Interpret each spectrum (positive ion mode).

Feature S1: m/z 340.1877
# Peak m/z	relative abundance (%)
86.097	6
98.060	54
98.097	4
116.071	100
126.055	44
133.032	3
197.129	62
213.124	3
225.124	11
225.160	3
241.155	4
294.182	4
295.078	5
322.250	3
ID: Likely formula C16H25N3O5 ([M+H]+, ion C16H26N3O5+). Likely class: Carboxylic acids and derivatives. (p = 0.97). It comes off at 2.2 min.
Fragment ions: 86.097 C5H12N+; 98.060 C5H8NO+; 116.071 C5H10NO2+; 126.055 C6H8NO2+; 197.129 C10H17N2O2+; 225.124 C11H17N2O3+; 294.182 C15H24N3O3+ loss of CH2O2
Candidates for C16H25N3O5 [M+H]+, with the chance of each: 0.17 CC(C)C(NC(=O)C1CCCN1C=O)C(=O)N1CCCC1C(=O)O (in silico); 0.04 CC(C)CC(NC(=O)C1CCC(=O)N1)C(=O)N1CCCC1C(=O)O; 0.79 not listed

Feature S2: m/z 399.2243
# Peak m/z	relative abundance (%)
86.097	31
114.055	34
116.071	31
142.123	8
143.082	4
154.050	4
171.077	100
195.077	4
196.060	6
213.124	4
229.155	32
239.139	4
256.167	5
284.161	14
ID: Likely formula C18H30N4O6 ([M+H]+, ion C18H31N4O6+). Likely class: Polypeptides. (p = 0.99). It comes off at 2.2 min.
Fragment ions: 86.097 C5H12N+; 114.055 C5H8NO2+; 116.071 C5H10NO2+; 142.123 C8H16NO+; 154.050 C7H8NO3+; 171.077 C7H11N2O3+; 196.060 C9H10NO4+; 213.124 C10H17N2O3+; 229.155 C11H21N2O3+; 256.167 C12H22N3O3+; 284.161 C13H22N3O4+

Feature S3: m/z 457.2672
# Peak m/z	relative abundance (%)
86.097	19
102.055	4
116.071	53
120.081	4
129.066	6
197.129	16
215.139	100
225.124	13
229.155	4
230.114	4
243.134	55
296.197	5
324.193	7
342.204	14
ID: Likely formula C21H36N4O7 ([M+H]+, ion C21H37N4O7+). Likely class: Carboxylic acids and derivatives. (p = 0.91). It comes off at 2.2 min.
Fragment ions: 86.097 C5H12N+; 116.071 C5H10NO2+; 120.081 C8H10N+; 129.066 C5H9N2O2+; 197.129 C10H17N2O2+; 215.139 C10H19N2O3+; 225.124 C11H17N2O3+; 243.134 C11H19N2O4+; 296.197 C15H26N3O3+; 342.204 C16H28N3O5+
Candidates for C21H36N4O7 [M+H]+, with the chance of each: 0.08 CCC(C)C(NC(=O)C(N)CCC(=O)O)C(=O)NC(C(=O)N1CCCC1C(=O)O)C(C)C (in silico); 0.06 CC(C)CC(NC(=O)C(N)CCC(=O)O)C(=O)NC(C(=O)N1CCCC1C(=O)O)C(C)C (in silico); 0.86 not listed

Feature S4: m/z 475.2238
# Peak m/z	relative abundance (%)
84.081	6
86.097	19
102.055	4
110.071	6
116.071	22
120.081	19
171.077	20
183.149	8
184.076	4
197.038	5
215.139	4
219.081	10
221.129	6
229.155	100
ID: The ion is C20H35N4O7S+. (p = 0.97). It comes off at 2.2 min.
Fragment ions: 84.081 C5H10N+; 86.097 C5H12N+; 102.055 C4H8NO2+; 110.071 C5H8N3+; 116.071 C5H10NO2+; 120.081 C8H10N+; 171.077 C7H11N2O3+; 183.149 C10H19N2O+; 221.129 C12H17N2O2+; 229.155 C11H21N2O3+

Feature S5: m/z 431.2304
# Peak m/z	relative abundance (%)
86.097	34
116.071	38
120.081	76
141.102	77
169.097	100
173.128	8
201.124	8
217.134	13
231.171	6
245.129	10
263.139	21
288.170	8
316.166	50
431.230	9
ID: Likely formula C22H30N4O5 ([M+H]+, ion C22H31N4O5+). Likely class: Polypeptides. (p = 0.96). It comes off at 2.2 min.
Fragment ions: 86.097 C5H12N+; 116.071 C5H10NO2+; 120.081 C8H10N+; 141.102 C7H13N2O+; 169.097 C8H13N2O2+; 173.128 C8H17N2O2+; 201.124 C9H17N2O3+; 217.134 C13H17N2O+; 231.171 C11H23N2O3+; 245.129 C14H17N2O2+; 263.139 C14H19N2O3+; 288.170 C16H22N3O2+; 316.166 C17H22N3O3+; 431.230 C22H31N4O5+ (precursor)
Candidates for C22H30N4O5 [M+H]+, with the chance of each: 0.22 CC(N)C(=O)N1CCCC1C(=O)NC(Cc1ccccc1)C(=O)N1CCCC1C(=O)O (in silico); 0.78 not listed

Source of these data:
Source: Mus musculus
MS platform: Q Exactive
Study design: Fecal metabolomics of mice in four groups combining bile salt hydrolase status (BSH+ or BSH-) with air or intermittent hypoxia exposure. The study asks how hypoxia and bile salt hydrolase activity change the fecal bile acid and metabolite profile.
Material: feces
Data set: IHCair BSH mouse fecal QE
Keywords: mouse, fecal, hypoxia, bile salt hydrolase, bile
